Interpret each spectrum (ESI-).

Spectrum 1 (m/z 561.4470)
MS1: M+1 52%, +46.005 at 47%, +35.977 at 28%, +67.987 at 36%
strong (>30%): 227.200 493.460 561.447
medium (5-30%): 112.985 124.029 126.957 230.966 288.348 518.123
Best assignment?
Unassigned. Elutes at 381 s. CE 35.

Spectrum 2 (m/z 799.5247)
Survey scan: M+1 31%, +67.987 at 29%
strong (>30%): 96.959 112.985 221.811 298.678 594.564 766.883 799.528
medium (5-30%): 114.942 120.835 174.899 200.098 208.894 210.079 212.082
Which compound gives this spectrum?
No annotation. Elutes at 387 s. CE 35.

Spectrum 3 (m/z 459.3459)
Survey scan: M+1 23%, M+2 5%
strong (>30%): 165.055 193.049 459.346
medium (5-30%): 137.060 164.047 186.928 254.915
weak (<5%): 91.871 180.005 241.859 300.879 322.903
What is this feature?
Ion C29H47O4-, likely [M-H]- of C29H48O4; structure open. Elutes at 383 s. CE 35.

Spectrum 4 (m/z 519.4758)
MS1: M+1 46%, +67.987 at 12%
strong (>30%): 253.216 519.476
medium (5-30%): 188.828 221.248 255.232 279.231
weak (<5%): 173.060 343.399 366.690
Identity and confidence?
Ion C34H63O3-, likely [M-H]- of C34H64O3; structure open. Elutes at 399 s. CE 35.
Chance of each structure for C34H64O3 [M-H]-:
[(Z,12R)-12-hydroxyoctadec-9-enyl] (Z)-hexadec-9-enoate, CCCCCCC=CCCCCCCCC(=O)OCCCCCCCCC=CCC(O)CCCCCC: 20%
[(Z)-hexadec-9-enoyl] octadecanoate, CCCCCCC=CCCCCCCCC(=O)OC(=O)CCCCCCCCCCCCCCCCC: 12%
16-hydroxyhexadecyl (9Z,12Z)-octadeca-9,12-dienoate, CCCCCC=CCC=CCCCCCCCC(=O)OCCCCCCCCCCCCCCCCO: 6%
not listed: 62%

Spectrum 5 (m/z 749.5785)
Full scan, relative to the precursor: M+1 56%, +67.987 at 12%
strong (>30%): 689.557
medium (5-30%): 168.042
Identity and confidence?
Level 3: SM 34:0;O2 | C39H81N2O6P | [M+HCOO]-. Elutes at 407 s. CE 35.

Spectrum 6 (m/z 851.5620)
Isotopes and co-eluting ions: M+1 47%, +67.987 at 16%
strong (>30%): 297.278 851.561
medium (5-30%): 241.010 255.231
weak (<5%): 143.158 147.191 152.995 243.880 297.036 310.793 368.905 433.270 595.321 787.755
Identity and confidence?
Head-group and chain ions give phosphatidylinositol: PI 16:0_19:0, C44H85O13P, [M-H]-. Elutes at 418 s. CE 35.

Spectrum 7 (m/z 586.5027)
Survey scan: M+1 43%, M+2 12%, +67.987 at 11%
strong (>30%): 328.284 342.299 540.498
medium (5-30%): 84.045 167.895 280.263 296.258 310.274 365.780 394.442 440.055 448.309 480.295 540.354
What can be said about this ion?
The ion is C34H68NO6-. Likely class: Sphingolipids. Elutes at 388 s. CE 35.

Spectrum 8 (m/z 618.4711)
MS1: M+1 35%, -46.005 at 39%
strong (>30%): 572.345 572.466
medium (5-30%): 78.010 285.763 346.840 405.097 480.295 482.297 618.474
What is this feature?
The ion is C37H64NO6-. Elutes at 416 s. CE 35.

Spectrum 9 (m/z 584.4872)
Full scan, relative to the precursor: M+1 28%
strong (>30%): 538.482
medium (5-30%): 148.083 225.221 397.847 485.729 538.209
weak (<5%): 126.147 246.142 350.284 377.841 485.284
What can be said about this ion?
The ion is C34H66NO6-. Elutes at 407 s. CE 35.

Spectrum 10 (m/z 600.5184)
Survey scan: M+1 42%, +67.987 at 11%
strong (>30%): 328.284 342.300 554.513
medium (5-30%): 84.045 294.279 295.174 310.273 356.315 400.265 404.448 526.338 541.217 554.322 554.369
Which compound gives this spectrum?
The ion is C35H70NO6-. Likely class: Sphingolipids. Elutes at 411 s. CE 35.

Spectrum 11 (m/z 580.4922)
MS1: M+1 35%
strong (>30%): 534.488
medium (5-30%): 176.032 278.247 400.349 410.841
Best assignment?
The ion is C35H66NO5-. Elutes at 419 s. CE 35.

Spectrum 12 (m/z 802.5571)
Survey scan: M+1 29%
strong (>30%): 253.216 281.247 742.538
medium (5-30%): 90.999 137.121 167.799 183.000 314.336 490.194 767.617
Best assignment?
Head-group and chain ions give phosphatidylcholine: PC 16:1_18:1, C42H80NO8P, [M+HCOO]-. Elutes at 398 s. CE 35.

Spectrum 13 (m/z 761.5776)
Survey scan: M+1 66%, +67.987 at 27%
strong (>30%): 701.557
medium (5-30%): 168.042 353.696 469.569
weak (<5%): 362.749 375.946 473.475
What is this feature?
SM 35:1;O2, C40H81N2O6P, [M+HCOO]-; sphingomyelin by its class-specific fragments. Only the total of carbons and double bonds is known. Elutes at 416 s. CE 35.

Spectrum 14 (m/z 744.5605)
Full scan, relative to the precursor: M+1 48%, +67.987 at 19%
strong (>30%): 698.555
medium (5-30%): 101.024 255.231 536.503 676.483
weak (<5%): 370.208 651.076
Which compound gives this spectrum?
The ion is C41H78NO10-. Elutes at 407 s. CE 35.

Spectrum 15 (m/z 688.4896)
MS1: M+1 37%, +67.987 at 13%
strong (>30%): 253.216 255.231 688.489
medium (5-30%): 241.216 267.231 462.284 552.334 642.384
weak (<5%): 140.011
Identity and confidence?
Fragments are those of a phosphatidylethanolamine. Mass fits PE 16:0_16:1, C37H72NO8P, as [M-H]-. Elutes at 405 s. CE 35.

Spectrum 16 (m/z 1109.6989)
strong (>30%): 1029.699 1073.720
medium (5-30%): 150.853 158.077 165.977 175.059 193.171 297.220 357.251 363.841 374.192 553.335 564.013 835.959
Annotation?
Not annotated. Elutes at 422 s. CE 35.

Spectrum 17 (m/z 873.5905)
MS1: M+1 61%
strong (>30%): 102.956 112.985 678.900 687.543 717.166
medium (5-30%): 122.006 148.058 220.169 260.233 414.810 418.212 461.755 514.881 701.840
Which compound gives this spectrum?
No annotation. Elutes at 386 s. CE 35.

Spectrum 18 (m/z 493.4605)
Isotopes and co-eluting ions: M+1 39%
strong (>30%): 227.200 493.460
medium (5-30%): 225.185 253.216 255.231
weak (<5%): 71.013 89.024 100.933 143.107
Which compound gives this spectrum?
Ion formula probably C32H61O3-. Elutes at 386 s. CE 35.
Chance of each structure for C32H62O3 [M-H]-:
[(Z,12R)-12-hydroxyoctadec-9-enyl] tetradecanoate, CCCCCCCCCCCCCC(=O)OCCCCCCCCC=CCC(O)CCCCCC: 42%
14-hydroxytetradecyl (Z)-octadec-9-enoate, CCCCCCCCC=CCCCCCCCC(=O)OCCCCCCCCCCCCCCO: 4%
not listed: 54%

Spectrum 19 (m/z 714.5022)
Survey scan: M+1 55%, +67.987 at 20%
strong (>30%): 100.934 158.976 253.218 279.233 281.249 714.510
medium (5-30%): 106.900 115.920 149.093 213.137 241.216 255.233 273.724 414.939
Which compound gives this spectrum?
Ion C39H73NO8P-, likely [M-H]- of C39H74NO8P; structure open. Likely class: Glycerophospholipids. Elutes at 413 s. CE 35.

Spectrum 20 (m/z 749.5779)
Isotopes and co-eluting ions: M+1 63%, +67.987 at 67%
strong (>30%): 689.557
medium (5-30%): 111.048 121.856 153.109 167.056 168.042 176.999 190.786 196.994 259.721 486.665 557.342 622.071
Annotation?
SM 34:0;O2, C39H81N2O6P, [M+HCOO]-; sphingomyelin by its class-specific fragments. Elutes at 417 s. CE 35.

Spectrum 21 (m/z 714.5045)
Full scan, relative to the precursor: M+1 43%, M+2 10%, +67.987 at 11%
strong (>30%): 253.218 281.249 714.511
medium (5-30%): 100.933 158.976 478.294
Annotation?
phosphatidylethanolamine; PE 16:1_18:1; C39H74NO8P; [M-H]-. Elutes at 403 s. CE 35.

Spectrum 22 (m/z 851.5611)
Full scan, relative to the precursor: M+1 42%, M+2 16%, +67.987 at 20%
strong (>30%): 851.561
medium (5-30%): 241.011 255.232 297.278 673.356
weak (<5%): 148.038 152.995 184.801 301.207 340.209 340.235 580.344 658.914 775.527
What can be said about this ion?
phosphatidylinositol; PI 16:0_19:0; C44H85O13P; [M-H]-. Elutes at 413 s. CE 35.

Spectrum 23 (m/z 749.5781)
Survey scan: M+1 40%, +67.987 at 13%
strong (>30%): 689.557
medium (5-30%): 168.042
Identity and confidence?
sphingomyelin; SM 34:0;O2; C39H81N2O6P; [M+HCOO]-. Elutes at 414 s. CE 35.

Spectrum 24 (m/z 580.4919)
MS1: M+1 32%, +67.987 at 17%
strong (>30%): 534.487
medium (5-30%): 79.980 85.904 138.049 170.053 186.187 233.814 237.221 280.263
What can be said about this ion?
The ion is C35H66NO5-. Elutes at 410 s. CE 35.

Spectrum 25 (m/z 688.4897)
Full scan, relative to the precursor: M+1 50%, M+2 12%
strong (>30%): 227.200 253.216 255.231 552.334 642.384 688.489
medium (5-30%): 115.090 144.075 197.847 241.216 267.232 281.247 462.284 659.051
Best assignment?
Ion C37H71NO8P-, likely [M-H]- of C37H72NO8P; structure open. Likely class: Glycerophospholipids. Elutes at 399 s. CE 35.

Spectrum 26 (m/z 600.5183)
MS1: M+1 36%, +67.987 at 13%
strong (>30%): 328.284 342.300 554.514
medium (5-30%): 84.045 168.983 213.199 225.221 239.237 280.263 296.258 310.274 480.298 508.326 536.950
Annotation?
The ion is C35H70NO6-. Likely class: Sphingolipids. Elutes at 415 s. CE 35.

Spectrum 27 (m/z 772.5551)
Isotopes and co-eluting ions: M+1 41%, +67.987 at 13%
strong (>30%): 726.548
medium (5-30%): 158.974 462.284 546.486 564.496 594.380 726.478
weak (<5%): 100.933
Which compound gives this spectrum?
The ion is C42H78NO11-. Likely class: Sphingolipids. Elutes at 377 s. CE 35.

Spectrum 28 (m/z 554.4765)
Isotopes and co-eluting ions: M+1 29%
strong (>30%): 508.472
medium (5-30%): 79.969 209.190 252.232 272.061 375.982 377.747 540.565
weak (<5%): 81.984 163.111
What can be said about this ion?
The ion is C33H64NO5-. Likely class: Sphingolipids. Elutes at 404 s. CE 35.

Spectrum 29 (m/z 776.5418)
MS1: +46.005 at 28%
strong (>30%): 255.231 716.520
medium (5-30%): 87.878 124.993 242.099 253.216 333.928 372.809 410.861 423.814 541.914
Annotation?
Lipid: PC 16:0_16:1 (C40H78NO8P, [M+HCOO]-). Elutes at 390 s. CE 35.

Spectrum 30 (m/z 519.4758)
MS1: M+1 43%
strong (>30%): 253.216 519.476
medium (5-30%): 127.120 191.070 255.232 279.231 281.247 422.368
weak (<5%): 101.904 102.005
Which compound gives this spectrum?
Ion C34H63O3-, likely [M-H]- of C34H64O3; structure open. Elutes at 396 s. CE 35.
Chance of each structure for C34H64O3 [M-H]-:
[(Z,12R)-12-hydroxyoctadec-9-enyl] (Z)-hexadec-9-enoate, CCCCCCC=CCCCCCCCC(=O)OCCCCCCCCC=CCC(O)CCCCCC: 20%
[(Z)-hexadec-9-enoyl] octadecanoate, CCCCCCC=CCCCCCCCC(=O)OC(=O)CCCCCCCCCCCCCCCCC: 12%
16-hydroxyhexadecyl (9Z,12Z)-octadeca-9,12-dienoate, CCCCCC=CCC=CCCCCCCCC(=O)OCCCCCCCCCCCCCCCCO: 6%
not listed: 62%

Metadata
Sample origin: Homo sapiens
Instrument: Obitrap ID-X Tribrid
Sample: time: 219 days post-mortem; decomposition stage: Skeletonised; material: tibial bone; clinical group: deceased body donor; method: HILIC, negative ESI, metabolomics
Project: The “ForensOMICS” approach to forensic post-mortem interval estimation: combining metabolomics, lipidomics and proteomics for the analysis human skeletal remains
